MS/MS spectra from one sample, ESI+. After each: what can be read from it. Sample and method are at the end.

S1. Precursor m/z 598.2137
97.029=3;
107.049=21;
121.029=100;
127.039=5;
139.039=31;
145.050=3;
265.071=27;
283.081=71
C27H36NO14+; most likely C27H32O14 as [M+NH4]+. No structure assigned. Estimated probability 0.99. Retention time: 298 s.
Peak assignments: 107.049 C7H7O+; 121.029 C7H5O2+; 127.039 C6H7O3+; 139.039 C7H7O3+; 265.071 C13H13O6+; 283.081 C13H15O7+

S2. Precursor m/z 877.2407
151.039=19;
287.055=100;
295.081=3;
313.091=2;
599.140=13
Ion formula C40H45O22+; adduct and structure open. Estimated probability 0.97. Retention time: 296 s.
Peak assignments: 151.039 C8H7O3+; 287.055 C15H11O6+; 599.140 C29H27O14+

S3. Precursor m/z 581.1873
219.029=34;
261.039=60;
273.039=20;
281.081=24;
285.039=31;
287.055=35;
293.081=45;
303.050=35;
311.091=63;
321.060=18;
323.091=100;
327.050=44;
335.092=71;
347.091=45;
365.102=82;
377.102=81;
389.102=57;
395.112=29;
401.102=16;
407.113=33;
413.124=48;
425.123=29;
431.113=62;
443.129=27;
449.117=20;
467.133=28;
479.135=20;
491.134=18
C27H33O14+; most likely C27H32O14 as [M+H]+. No structure assigned. Estimated probability 0.99. Retention time: 255 s.
Structure candidates for C27H32O14 [M+H]+, most likely first: O=C1CC(c2ccccc2)Oc2c1c(O)c(C1OC(CO)C(O)C(O)C1O)c(O)c2C1OC(CO)C(O)C(O)C1O 0.14; O=C(C=Cc1ccccc1)c1c(O)c(C2OC(CO)C(O)C(O)C2O)c(O)c(C2OC(CO)C(O)C(O)C2O)c1O (in silico) 0.03; something else 0.83
Peak assignments: 219.029 C11H7O5+; 261.039 C13H9O6+; 273.039 C14H9O6+; 281.081 C17H13O4+; 285.039 C15H9O6+; 287.055 C15H11O6+; 293.081 C18H13O4+; 303.050 C15H11O7+; 311.091 C18H15O5+; 321.060 C15H13O8+; 323.091 C19H15O5+; 327.050 C17H11O7+; 401.102 C24H17O6+; 413.124 C22H21O8+; 431.113 C25H19O7+; 467.133 C25H23O9+; 479.135 C26H23O9+; 491.134 C27H23O9+

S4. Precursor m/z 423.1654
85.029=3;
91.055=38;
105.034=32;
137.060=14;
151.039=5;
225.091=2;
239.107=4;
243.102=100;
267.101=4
C21H27O9+; most likely C21H26O9 as [M+H]+. No structure assigned. Estimated probability 0.95. Retention time: 265 s.
Peak assignments: 91.055 C7H7+; 105.034 C7H5O+; 137.060 C8H9O2+; 151.039 C8H7O3+; 243.102 C15H15O3+

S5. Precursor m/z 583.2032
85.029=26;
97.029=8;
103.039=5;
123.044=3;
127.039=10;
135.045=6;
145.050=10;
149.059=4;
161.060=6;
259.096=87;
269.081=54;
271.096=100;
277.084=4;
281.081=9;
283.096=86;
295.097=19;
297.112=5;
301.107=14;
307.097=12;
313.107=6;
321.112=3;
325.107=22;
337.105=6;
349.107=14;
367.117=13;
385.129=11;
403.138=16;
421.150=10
C27H35O14+; most likely C27H34O14 as [M+H]+. No structure assigned. Likely class: Stilbenes. Estimated probability 0.98. Retention time: 300 s.
Peak assignments: 85.029 C4H5O2+; 97.029 C5H5O2+; 103.039 C4H7O3+; 127.039 C6H7O3+; 135.045 C8H7O2+; 145.050 C6H9O4+; 149.059 C9H9O2+; 161.060 C10H9O2+; 259.096 C15H15O4+; 269.081 C16H13O4+; 271.096 C16H15O4+; 281.081 C17H13O4+; 283.096 C17H15O4+; 295.097 C18H15O4+; 297.112 C18H17O4+; 301.107 C17H17O5+; 307.097 C19H15O4+; 313.107 C18H17O5+; 325.107 C19H17O5+; 385.129 C21H21O7+; 403.138 C21H23O8+; 421.150 C21H25O9+

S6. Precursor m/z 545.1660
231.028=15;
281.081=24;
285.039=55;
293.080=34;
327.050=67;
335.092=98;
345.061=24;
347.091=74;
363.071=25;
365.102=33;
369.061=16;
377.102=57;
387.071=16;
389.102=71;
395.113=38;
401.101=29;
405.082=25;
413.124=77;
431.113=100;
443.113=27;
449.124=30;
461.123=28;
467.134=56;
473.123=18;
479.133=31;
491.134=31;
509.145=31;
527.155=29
C27H29O12+; most likely C27H28O12 as [M+H]+. No structure assigned. Estimated probability 0.83. Retention time: 256 s.
Peak assignments: 231.028 C12H7O5+; 281.081 C17H13O4+; 285.039 C15H9O6+; 293.080 C18H13O4+; 327.050 C17H11O7+; 335.092 C20H15O5+; 345.061 C17H13O8+; 347.091 C21H15O5+; 363.071 C17H15O9+; 365.102 C21H17O6+; 369.061 C19H13O8+; 377.102 C22H17O6+; 387.071 C19H15O9+; 395.113 C22H19O7+; 401.101 C24H17O6+; 405.082 C19H17O10+; 413.124 C22H21O8+; 431.113 C25H19O7+; 443.113 C26H19O7+; 449.124 C25H21O8+; 461.123 C26H21O8+; 467.134 C25H23O9+; 473.123 C27H21O8+; 479.133 C26H23O9+; 491.134 C27H23O9+; 509.145 C27H25O10+; 527.155 C27H27O11+

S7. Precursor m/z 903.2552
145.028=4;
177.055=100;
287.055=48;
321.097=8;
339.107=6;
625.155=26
C42H47O22+; most likely C42H46O22 as [M+H]+. No structure assigned. Likely class: Flavonoids. Estimated probability 0.98. Retention time: 283 s.
Structure candidates for C42H46O22 [M+H]+, most likely first: COc1cc(C=CC(=O)OCC2OC(Oc3cc(O)c4c(=O)c(OC5OCC(O)C(O)C5OC5OC(C)C(O)C(O)C5O)c(-c5ccc(O)cc5)oc4c3)C(O)C(O)C2O)ccc1O (in silico) 0.15; something else 0.85
Peak assignments: 177.055 C10H9O3+; 287.055 C15H11O6+; 321.097 C16H17O7+; 339.107 C16H19O8+; 625.155 C31H29O14+

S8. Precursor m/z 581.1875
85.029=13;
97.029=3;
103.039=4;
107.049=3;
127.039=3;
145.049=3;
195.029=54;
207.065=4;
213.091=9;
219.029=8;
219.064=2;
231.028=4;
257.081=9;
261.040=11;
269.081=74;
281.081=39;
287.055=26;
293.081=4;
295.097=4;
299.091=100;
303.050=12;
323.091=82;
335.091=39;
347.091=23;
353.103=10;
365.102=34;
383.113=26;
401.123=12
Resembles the [M+H]+ spectrum of Anomaloflavone (COc1ccc(-c2cc(=O)c3c(O)c(C4OC(CO)C(O)C(OC5OC(CO)C(O)C(O)C5O)C4O)c(O)cc3o2)cc1, m/z 609.1814); the precursor differs by -CO. So [M+H]+ of C27H32O14. The scaffold is a hypothesis. Retention time: 289 s.
Peak assignments: 103.039 C4H7O3+; 127.039 C6H7O3+; 145.049 C6H9O4+; 257.081 C15H13O4+; 269.081 C16H13O4+; 281.081 C17H13O4+; 295.097 C18H15O4+; 299.091 C17H15O5+; 323.091 C19H15O5+; 353.103 C20H17O6+; 383.113 C21H19O7+; 401.123 C21H21O8+

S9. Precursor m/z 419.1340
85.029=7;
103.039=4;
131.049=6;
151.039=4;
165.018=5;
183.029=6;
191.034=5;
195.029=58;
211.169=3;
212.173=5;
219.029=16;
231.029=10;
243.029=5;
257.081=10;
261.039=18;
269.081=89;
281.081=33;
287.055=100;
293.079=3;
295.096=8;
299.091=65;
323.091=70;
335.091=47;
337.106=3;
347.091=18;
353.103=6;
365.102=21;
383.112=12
C21H23O9+; most likely C21H22O9 as [M+H]+. No structure assigned. Estimated probability 0.98. Retention time: 289 s.
Structure candidates for C21H22O9 [M+H]+, most likely first: O=C1CC(c2ccccc2)Oc2cc(O)c(C3OC(CO)C(O)C(O)C3O)c(O)c21 (in silico) 0.18; O=C1CC(c2ccccc2)Oc2c1c(O)cc(O)c2C1OC(CO)C(O)C(O)C1O 0.03; something else 0.79
Peak assignments: 85.029 C4H5O2+; 131.049 C9H7O+; 165.018 C8H5O4+; 183.029 C8H7O5+; 191.034 C10H7O4+; 195.029 C9H7O5+; 219.029 C11H7O5+; 231.029 C12H7O5+; 243.029 C13H7O5+; 257.081 C15H13O4+; 261.039 C13H9O6+; 269.081 C16H13O4+; 281.081 C17H13O4+; 287.055 C15H11O6+; 295.096 C18H15O4+; 299.091 C17H15O5+; 323.091 C19H15O5+; 335.091 C20H15O5+; 347.091 C21H15O5+; 353.103 C20H17O6+; 365.102 C21H17O6+; 383.112 C21H19O7+

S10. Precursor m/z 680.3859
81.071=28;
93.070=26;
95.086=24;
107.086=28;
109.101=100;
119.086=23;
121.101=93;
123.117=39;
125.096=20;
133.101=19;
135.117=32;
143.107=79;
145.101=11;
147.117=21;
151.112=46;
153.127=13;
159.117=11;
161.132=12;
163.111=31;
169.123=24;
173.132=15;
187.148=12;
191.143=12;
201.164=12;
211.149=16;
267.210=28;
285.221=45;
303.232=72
C32H58NO14+; most likely C32H54O14 as [M+NH4]+. No structure assigned. Estimated probability 0.98. Retention time: 296 s.
Peak assignments: 81.071 C6H9+; 93.070 C7H9+; 95.086 C7H11+; 107.086 C8H11+; 109.101 C8H13+; 119.086 C9H11+; 121.101 C9H13+; 123.117 C9H15+; 125.096 C8H13O+; 133.101 C10H13+; 135.117 C10H15+; 143.107 C8H15O2+; 145.101 C11H13+; 147.117 C11H15+; 151.112 C10H15O+; 153.127 C10H17O+; 159.117 C12H15+; 161.132 C12H17+; 163.111 C11H15O+; 169.123 C10H17O2+; 173.132 C13H17+; 187.148 C14H19+; 191.143 C13H19O+; 201.164 C15H21+; 211.149 C16H19+; 267.210 C20H27+; 285.221 C20H29O+; 303.232 C20H31O2+

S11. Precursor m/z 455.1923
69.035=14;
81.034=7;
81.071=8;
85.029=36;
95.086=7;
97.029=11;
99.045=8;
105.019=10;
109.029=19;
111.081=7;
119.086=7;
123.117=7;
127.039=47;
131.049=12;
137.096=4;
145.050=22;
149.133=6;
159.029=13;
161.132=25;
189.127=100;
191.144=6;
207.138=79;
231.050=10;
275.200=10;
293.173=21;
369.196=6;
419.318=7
Ion formula C22H31O10+; adduct and structure open. Estimated probability 0.99. Retention time: 304 s.
Peak assignments: 81.034 C5H5O+; 81.071 C6H9+; 85.029 C4H5O2+; 95.086 C7H11+; 97.029 C5H5O2+; 99.045 C5H7O2+; 105.019 C3H5O4+; 109.029 C6H5O2+; 111.081 C7H11O+; 119.086 C9H11+; 123.117 C9H15+; 127.039 C6H7O3+; 131.049 C9H7O+; 137.096 C9H13O+; 145.050 C6H9O4+; 149.133 C11H17+; 159.029 C6H7O5+; 161.132 C12H17+; 189.127 C13H17O+; 191.144 C13H19O+; 207.138 C13H19O2+; 231.050 C9H11O7+; 275.200 C18H27O2+

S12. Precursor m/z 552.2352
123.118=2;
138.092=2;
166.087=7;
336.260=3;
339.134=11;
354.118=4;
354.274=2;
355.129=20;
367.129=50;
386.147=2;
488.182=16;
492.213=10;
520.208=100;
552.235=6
C29H34N3O8+; most likely C29H33N3O8 as [M+H]+. No structure assigned. Likely class: Tetrapyrroles and derivatives. Estimated probability 0.91. Retention time: 304 s.
Peak assignments: 166.087 C9H12NO2+; 339.134 C19H19N2O4+; 355.129 C19H19N2O5+; 367.129 C20H19N2O5+; 488.182 C27H26N3O6+; 492.213 C27H30N3O6+; 520.208 C28H30N3O7+; 552.235 C29H34N3O8+ precursor

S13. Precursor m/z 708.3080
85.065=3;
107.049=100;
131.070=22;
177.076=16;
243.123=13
C31H50NO17+; most likely C31H46O17 as [M+NH4]+. No structure assigned. Estimated probability 0.97. Retention time: 273 s.
Peak assignments: 107.049 C7H7O+; 131.070 C6H11O3+; 177.076 C7H13O5+; 243.123 C12H19O5+

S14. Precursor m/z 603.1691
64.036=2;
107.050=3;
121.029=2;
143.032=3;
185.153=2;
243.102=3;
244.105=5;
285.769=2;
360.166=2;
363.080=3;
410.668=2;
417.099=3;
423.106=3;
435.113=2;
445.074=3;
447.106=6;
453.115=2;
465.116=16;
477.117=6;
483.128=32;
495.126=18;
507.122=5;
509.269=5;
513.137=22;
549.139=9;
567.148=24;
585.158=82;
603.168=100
C27H32NaO14+; most likely C27H32O14 as [M+Na]+. No structure assigned. Estimated probability 0.99. Retention time: 257 s.
Peak assignments: 447.106 C25H19O8+; 585.158 C27H30NaO13+; 603.168 C27H32NaO14+ precursor

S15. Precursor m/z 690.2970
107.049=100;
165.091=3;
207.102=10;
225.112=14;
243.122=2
Best formula C31H44O16 as [M+NH4]+; not identified further. Retention time: 290 s.
Peak assignments: 107.049 C7H7O+; 207.102 C12H15O3+; 225.112 C12H17O4+

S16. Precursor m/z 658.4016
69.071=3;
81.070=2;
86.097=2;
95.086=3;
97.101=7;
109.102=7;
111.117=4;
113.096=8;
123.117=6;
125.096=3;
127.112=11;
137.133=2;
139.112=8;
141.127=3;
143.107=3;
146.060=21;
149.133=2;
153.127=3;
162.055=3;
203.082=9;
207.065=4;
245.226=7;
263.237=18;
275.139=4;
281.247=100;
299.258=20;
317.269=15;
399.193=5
Ion formula C30H60NO14+; adduct and structure open. Estimated probability 0.97. Retention time: 293 s.
Peak assignments: 97.101 C7H13+; 109.102 C8H13+; 111.117 C8H15+; 113.096 C7H13O+; 123.117 C9H15+; 127.112 C8H15O+; 139.112 C9H15O+; 207.065 C11H11O4+; 245.226 C18H29+; 263.237 C18H31O+; 281.247 C18H33O2+; 299.258 C18H35O3+; 317.269 C18H37O4+

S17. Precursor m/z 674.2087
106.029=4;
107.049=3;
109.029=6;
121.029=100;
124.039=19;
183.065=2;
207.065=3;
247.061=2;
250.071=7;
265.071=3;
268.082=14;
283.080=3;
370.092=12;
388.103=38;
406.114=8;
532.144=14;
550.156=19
C32H36NO15+; most likely C32H35NO15 as [M+H]+. No structure assigned. Estimated probability 0.94. Retention time: 248 s.
Peak assignments: 109.029 C6H5O2+; 121.029 C7H5O2+; 124.039 C6H6NO2+; 250.071 C12H12NO5+; 268.082 C12H14NO6+; 370.092 C19H16NO7+; 388.103 C19H18NO8+; 406.114 C19H20NO9+; 532.144 C25H26NO12+; 550.156 C25H28NO13+

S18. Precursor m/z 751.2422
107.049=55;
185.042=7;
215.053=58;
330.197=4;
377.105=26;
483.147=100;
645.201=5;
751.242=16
C33H44NaO18+; most likely C33H44O18 as [M+Na]+. No structure assigned. Estimated probability 0.99. Retention time: 249 s.
Structure candidates for C33H44O18 [M+Na]+, most likely first: CC(C)C(O)(C(=O)OCc1ccc(OC2OC(CO)C(O)C(O)C2O)cc1)C(O)C(=O)OCc1ccc(OC2OC(CO)C(O)C(O)C2O)cc1 0.47; something else 0.53
Peak assignments: 107.049 C7H7O+; 185.042 C6H10NaO5+; 215.053 C7H12NaO6+; 377.105 C13H22NaO11+; 483.147 C20H28NaO12+; 751.242 C33H44NaO18+ precursor

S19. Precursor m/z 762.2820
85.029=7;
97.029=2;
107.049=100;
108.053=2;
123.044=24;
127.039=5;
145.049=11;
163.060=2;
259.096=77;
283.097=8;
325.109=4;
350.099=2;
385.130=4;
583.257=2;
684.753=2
C33H48NO19+; most likely C33H44O19 as [M+NH4]+. No structure assigned. Estimated probability 0.99. Retention time: 248 s.
Peak assignments: 85.029 C4H5O2+; 107.049 C7H7O+; 123.044 C7H7O2+; 127.039 C6H7O3+; 145.049 C6H9O4+; 259.096 C15H15O4+; 283.097 C17H15O4+; 325.109 C19H17O5+

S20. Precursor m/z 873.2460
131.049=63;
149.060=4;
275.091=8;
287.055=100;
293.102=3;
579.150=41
C41H45O21+; most likely C41H44O21 as [M+H]+. No structure assigned. Likely class: Flavonoids. Estimated probability 0.93. Retention time: 309 s.
Peak assignments: 131.049 C9H7O+; 275.091 C15H15O5+; 287.055 C15H11O6+; 579.150 C30H27O12+

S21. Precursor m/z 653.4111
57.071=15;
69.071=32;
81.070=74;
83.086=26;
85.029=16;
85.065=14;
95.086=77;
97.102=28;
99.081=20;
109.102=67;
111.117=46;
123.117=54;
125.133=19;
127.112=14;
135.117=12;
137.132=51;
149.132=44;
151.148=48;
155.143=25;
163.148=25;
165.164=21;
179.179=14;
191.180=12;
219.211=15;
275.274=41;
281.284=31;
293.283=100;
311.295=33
Ion formula C32H61O13+; adduct and structure open. Estimated probability 0.94. Retention time: 311 s.
Peak assignments: 57.071 C4H9+; 69.071 C5H9+; 81.070 C6H9+; 83.086 C6H11+; 85.029 C4H5O2+; 85.065 C5H9O+; 95.086 C7H11+; 97.102 C7H13+; 99.081 C6H11O+; 109.102 C8H13+; 111.117 C8H15+; 123.117 C9H15+; 125.133 C9H17+; 127.112 C8H15O+; 135.117 C10H15+; 137.132 C10H17+; 149.132 C11H17+; 151.148 C11H19+; 155.143 C10H19O+; 163.148 C12H19+; 165.164 C12H21+; 179.179 C13H23+; 191.180 C14H23+; 219.211 C16H27+; 275.274 C20H35+; 281.284 C19H37O+; 293.283 C20H37O+; 311.295 C20H39O2+

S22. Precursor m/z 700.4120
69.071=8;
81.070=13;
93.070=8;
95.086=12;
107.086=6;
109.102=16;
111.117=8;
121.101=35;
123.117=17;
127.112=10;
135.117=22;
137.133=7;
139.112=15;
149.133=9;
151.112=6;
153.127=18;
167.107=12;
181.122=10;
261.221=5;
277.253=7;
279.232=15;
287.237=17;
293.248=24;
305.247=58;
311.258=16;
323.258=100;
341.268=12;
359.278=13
C32H62NO15+; most likely C32H58O15 as [M+NH4]+. No structure assigned. Estimated probability 0.95. Retention time: 294 s.
Peak assignments: 69.071 C5H9+; 81.070 C6H9+; 93.070 C7H9+; 95.086 C7H11+; 107.086 C8H11+; 109.102 C8H13+; 111.117 C8H15+; 121.101 C9H13+; 123.117 C9H15+; 127.112 C8H15O+; 135.117 C10H15+; 137.133 C10H17+; 139.112 C9H15O+; 149.133 C11H17+; 151.112 C10H15O+; 153.127 C10H17O+; 167.107 C10H15O2+; 181.122 C11H17O2+; 261.221 C18H29O+; 277.253 C19H33O+; 279.232 C18H31O2+; 287.237 C20H31O+; 293.248 C19H33O2+; 305.247 C20H33O2+; 311.258 C19H35O3+; 323.258 C20H35O3+; 341.268 C20H37O4+; 359.278 C20H39O5+

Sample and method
Source: Vanilla planifolia
Acquired on: Orbitrap Fusion
Material: leaf
Setting: botanical garden, adult live plants
Study: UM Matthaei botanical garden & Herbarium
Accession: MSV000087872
